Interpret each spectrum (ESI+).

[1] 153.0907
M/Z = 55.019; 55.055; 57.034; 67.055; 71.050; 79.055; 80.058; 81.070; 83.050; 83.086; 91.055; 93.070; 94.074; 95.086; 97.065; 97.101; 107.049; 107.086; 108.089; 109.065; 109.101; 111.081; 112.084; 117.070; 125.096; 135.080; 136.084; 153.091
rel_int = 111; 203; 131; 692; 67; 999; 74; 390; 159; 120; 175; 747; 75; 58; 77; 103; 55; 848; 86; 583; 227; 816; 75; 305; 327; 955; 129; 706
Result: Ion formula C9H13O2+; adduct and structure open. It comes off at 356 s.
Peak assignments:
55.019: C3H3O+ loss of C6H10O
55.055: C4H7+ loss of C5H6O2
57.034: C3H5O+ loss of C6H8O
67.055: C5H7+ loss of C4H6O2
71.050: C4H7O+ loss of C5H6O
79.055: C6H7+ loss of C3H6O2
81.070: C6H9+ loss of C3H4O2
83.050: C5H7O+ loss of C4H6O
83.086: C6H11+ loss of C3H2O2
91.055: C7H7+ loss of C2H6O2
93.070: C7H9+ loss of C2H4O2
95.086: C7H11+ loss of C2H2O2
97.065: C6H9O+ loss of C3H4O
97.101: C7H13+ loss of C2O2
107.049: C7H7O+ loss of C2H6O
107.086: C8H11+ loss of CH2O2
109.065: C7H9O+ loss of C2H4O
109.101: C8H13+ loss of CO2
111.081: C7H11O+ loss of C2H2O
117.070: C9H9+ loss of 2 H2O
125.096: C8H13O+ loss of CO
135.080: C9H11O+ loss of H2O
153.091: C9H13O2+ precursor

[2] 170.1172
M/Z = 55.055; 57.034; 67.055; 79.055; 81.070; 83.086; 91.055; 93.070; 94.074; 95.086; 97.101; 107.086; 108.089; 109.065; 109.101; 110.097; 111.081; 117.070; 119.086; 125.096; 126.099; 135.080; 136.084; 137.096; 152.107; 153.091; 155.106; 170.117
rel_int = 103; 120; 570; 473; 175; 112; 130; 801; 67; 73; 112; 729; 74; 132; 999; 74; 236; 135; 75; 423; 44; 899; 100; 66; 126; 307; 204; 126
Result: Best ion formula, uncertain: C9H16NO2+. It comes off at 356 s.
Peak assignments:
55.055: C4H7+
57.034: C3H5O+
67.055: C5H7+
79.055: C6H7+ loss of C3H9NO2
81.070: C6H9+ loss of C3H7NO2
83.086: C6H11+ loss of C3H5NO2
91.055: C7H7+ loss of C2H9NO2
93.070: C7H9+ loss of C2H7NO2
95.086: C7H11+ loss of C2H5NO2
97.101: C7H13+ loss of C2H3NO2
107.086: C8H11+ loss of CH5NO2
109.065: C7H9O+ loss of C2H7NO
109.101: C8H13+ loss of CH3NO2
110.097: C7H12N+ loss of C2H4O2
111.081: C7H11O+ loss of C2H5NO
117.070: C9H9+ loss of 2 H2O + NH3
125.096: C8H13O+ loss of CH3NO
135.080: C9H11O+ loss of H2O + NH3
152.107: C9H14NO+ loss of H2O
153.091: C9H13O2+ loss of NH3
170.117: C9H16NO2+ precursor

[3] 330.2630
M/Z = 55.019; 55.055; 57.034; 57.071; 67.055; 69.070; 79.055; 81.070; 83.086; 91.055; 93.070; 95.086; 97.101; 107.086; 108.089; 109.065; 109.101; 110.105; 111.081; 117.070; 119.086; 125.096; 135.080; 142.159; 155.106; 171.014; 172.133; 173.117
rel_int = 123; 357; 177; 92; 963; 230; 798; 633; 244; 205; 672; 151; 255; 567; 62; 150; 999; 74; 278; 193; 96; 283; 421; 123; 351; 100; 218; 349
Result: Ion formula C18H36NO4+; adduct and structure open. It comes off at 356 s.
Peak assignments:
55.019: C3H3O+
55.055: C4H7+
57.034: C3H5O+
57.071: C4H9+
67.055: C5H7+
69.070: C5H9+
79.055: C6H7+
81.070: C6H9+
83.086: C6H11+
91.055: C7H7+
93.070: C7H9+
95.086: C7H11+
97.101: C7H13+
107.086: C8H11+
109.065: C7H9O+
109.101: C8H13+
111.081: C7H11O+
117.070: C9H9+
119.086: C9H11+
125.096: C8H13O+
135.080: C9H11O+
155.106: C9H15O2+
172.133: C9H18NO2+
173.117: C9H17O3+

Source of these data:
Mass spectrometer: Q Exactive
Study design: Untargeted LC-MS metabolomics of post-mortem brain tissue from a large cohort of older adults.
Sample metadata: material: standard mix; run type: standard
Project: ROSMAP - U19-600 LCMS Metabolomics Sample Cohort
